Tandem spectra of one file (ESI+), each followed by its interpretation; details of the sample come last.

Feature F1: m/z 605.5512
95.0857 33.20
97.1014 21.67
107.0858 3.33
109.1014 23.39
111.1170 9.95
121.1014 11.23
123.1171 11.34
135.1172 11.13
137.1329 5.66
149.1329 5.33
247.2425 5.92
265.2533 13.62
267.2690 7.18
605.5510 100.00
Likely formula C39H74O5 ([M+H-H2O]+, ion C39H73O4+). Likely class: Glycerolipids. Confidence 0.95. Eluted at 24.4 min.

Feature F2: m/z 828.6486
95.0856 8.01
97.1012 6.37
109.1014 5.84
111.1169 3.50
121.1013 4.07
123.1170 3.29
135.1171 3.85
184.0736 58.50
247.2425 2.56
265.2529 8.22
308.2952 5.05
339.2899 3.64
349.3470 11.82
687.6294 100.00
The ion is C47H91NO8P+. Confidence 0.98. Eluted at 24.5 min.

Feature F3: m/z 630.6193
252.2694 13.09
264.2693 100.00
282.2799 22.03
Fragments are those of a ceramide. Mass fits Cer 18:1;O2/24:1, C42H81NO3, as [M+H-H2O]+. Double-bond positions are not determined. Eluted at 24.6 min.

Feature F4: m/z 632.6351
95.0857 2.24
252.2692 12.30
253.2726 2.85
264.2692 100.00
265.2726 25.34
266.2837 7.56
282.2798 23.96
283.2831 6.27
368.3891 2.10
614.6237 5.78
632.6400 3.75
Lipid: Cer 18:1;O2/24:0 (C42H83NO3, [M+H-H2O]+). Double-bond positions are not determined. Eluted at 24.6 min.

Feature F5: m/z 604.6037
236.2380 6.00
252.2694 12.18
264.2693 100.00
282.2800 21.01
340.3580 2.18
Lipid: Cer 18:1;O2/22:0 (C40H79NO3, [M+H-H2O]+). Eluted at 24.7 min.

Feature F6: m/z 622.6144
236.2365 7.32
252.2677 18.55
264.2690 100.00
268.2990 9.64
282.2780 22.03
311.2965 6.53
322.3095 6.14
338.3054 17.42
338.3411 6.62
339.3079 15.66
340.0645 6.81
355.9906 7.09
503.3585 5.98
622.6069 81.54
Lipid: Cer 18:1;O2/22:0 (C40H79NO3, [M+H]+). Double-bond positions are not determined. Eluted at 24.7 min.

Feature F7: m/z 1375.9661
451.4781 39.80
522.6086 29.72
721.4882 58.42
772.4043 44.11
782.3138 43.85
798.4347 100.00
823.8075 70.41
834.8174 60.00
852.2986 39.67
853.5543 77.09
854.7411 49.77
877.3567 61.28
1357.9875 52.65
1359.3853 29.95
Unassigned. Eluted at 25.1 min.

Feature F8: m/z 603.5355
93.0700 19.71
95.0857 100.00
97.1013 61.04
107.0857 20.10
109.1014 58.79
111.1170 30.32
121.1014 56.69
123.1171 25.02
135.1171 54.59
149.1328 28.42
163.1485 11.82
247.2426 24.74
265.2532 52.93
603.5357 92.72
The ion is C39H71O4+. Likely class: Glycerolipids. Confidence 1.00. Eluted at 25.6 min.

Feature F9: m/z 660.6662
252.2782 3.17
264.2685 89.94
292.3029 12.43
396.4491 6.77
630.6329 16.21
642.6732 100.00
Cer 18:1;O2/26:0, C44H87NO3, [M+H-H2O]+; ceramide by its class-specific fragments. Eluted at 26.2 min.

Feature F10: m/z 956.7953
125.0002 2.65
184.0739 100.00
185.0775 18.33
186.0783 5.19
Not annotated. Eluted at 26.5 min.

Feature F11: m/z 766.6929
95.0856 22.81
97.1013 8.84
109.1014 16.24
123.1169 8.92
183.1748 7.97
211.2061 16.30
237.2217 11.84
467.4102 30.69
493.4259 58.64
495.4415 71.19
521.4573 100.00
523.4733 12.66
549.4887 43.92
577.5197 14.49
triacylglycerol; TG 44:1; C47H88O6; [M+NH4]+. Eluted at 26.7 min.

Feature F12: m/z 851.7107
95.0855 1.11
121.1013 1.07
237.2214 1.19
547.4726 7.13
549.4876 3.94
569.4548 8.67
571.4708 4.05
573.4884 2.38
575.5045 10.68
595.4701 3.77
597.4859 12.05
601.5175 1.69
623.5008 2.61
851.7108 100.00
Assigned ions: 597.4859 C37H66NaO4+, 575.5045 C37H67O4+, 569.4548 C35H62NaO4+. Likely formula C53H96O6 ([M+Na]+, ion C53H96NaO6+). Confidence 0.97. Eluted at 27.4 min.

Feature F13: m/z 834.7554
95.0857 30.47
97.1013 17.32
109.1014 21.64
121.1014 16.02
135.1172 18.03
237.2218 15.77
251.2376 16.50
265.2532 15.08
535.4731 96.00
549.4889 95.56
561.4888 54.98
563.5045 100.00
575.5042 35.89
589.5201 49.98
Level 3: TG 49:2 | C52H96O6 | [M+NH4]+. Eluted at 27.5 min.

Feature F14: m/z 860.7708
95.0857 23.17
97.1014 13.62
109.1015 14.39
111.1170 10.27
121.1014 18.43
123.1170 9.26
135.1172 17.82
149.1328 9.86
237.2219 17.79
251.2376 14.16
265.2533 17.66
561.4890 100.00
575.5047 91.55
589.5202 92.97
Level 3: TG 51:3 | C54H98O6 | [M+NH4]+. Eluted at 27.5 min.

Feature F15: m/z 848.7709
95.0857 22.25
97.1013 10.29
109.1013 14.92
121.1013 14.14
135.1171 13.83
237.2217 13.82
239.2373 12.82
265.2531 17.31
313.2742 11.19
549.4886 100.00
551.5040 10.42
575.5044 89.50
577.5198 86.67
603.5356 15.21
Main product ions: 575.5044 C37H67O4+, 549.4886 C35H65O4+. [M+NH4]+ of TG 50:2, C53H98O6 (rule-based lipid annotation). Eluted at 27.9 min.

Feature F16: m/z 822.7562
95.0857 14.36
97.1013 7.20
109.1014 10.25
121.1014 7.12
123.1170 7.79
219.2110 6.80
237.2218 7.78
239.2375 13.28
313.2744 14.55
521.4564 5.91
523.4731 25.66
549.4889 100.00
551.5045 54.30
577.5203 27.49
Level 3: TG 48:1 | C51H96O6 | [M+NH4]+. Only the total of carbons and double bonds is known. Eluted at 27.9 min.

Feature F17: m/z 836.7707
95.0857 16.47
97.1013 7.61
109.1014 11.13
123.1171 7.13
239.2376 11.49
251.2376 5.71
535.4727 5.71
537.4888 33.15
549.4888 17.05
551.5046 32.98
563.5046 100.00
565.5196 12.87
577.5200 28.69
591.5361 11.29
Main product ions: 563.5046 C36H67O4+, 551.5046 C35H67O4+, 537.4888 C34H65O4+. triacylglycerol; TG 49:1; C52H98O6; [M+NH4]+. Eluted at 28.1 min.

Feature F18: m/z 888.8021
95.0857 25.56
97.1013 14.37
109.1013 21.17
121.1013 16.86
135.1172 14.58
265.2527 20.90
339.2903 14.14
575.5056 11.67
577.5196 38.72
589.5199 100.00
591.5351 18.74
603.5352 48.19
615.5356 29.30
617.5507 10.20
Level 3: TG 53:3 | C56H102O6 | [M+NH4]+. Eluted at 28.1 min.

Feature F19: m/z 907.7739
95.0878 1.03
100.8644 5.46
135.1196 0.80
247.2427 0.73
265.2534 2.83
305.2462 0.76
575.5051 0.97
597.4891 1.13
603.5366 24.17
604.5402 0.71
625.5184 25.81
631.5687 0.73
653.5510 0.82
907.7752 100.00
Fragments: 603.5366 C39H71O4+, 265.2534 C18H33O+. [M+Na]+ of C57H104O6. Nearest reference: TG 54:3; the fit is partial. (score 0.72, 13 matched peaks). Eluted at 28.2 min.

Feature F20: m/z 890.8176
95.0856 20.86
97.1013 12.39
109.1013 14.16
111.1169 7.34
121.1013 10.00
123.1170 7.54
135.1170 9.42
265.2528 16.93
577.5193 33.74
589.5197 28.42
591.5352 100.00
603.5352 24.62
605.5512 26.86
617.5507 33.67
Fragments: 617.5507 C40H73O4+, 591.5352 C38H71O4+, 589.5197 C38H69O4+, 577.5193 C37H69O4+. [M+NH4]+ of TG 53:2, C56H104O6 (rule-based lipid annotation). Eluted at 28.5 min.

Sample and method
Organism: Homo sapiens
Mass spectrometer: LTQ Orbitrap Velos
This injection: time: 48 h; material: cells; strain: HEK293T; treatment: viral protein orf9b plasmid
Data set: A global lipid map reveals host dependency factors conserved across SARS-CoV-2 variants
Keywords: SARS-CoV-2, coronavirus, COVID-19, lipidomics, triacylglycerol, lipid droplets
